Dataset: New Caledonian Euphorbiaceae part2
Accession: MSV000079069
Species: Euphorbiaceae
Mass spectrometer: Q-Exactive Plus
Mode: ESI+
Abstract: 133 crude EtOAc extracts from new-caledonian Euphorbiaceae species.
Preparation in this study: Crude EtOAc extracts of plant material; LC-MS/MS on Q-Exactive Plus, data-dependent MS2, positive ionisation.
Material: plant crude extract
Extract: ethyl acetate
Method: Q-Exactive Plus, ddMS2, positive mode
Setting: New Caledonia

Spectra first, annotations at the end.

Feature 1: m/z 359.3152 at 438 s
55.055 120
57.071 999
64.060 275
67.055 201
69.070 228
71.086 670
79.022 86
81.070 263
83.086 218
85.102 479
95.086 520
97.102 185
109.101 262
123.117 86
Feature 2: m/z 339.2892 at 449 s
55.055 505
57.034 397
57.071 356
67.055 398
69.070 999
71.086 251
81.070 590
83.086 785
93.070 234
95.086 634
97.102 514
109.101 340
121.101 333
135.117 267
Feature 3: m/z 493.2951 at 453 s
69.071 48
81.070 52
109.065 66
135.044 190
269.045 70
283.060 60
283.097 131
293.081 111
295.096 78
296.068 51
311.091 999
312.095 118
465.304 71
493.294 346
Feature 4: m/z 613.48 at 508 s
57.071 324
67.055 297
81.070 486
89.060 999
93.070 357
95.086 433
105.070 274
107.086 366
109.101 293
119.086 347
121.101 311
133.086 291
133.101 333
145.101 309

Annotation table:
1 (359.3152): [M+H]+ of MG 18:0, C21H42O4; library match, given at the level the spectrum supports. Class: monoacylglycerol.
Peaks: 123.117 C9H15+; 109.101 C8H13+; 97.102 C7H13+; 95.086 C7H11+; 85.102 C6H13+; 83.086 C6H11+; 81.070 C6H9+; 71.086 C5H11+; 69.070 C5H9+; 67.055 C5H7+; 57.071 C4H9+; 55.055 C4H7+
2 (339.2892): MG 18:1, C21H40O4, [M+H-H2O]+ (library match). Double-bond position and branching are not determined. (monoacylglycerol).
Peaks: 135.117 C10H15+; 109.101 C8H13+; 97.102 C7H13+; 95.086 C7H11+; 93.070 C7H9+; 83.086 C6H11+; 81.070 C6H9+; 71.086 C5H11+; 69.070 C5H9+; 67.055 C5H7+; 57.071 C4H9+; 57.034 C3H5O+; 55.055 C4H7+
3 (493.2951): Unassigned.
4 (613.4800): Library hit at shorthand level: DG 36:6 | C39H64O5 | [M+H]+. Only the total of carbons and double bonds is known. Compound class: diacylglycerol.
Peaks: 145.101 C11H13+; 133.101 C10H13+; 119.086 C9H11+; 109.101 C8H13+; 107.086 C8H11+; 105.070 C8H9+; 95.086 C7H11+; 93.070 C7H9+; 81.070 C6H9+; 67.055 C5H7+; 57.071 C4H9+
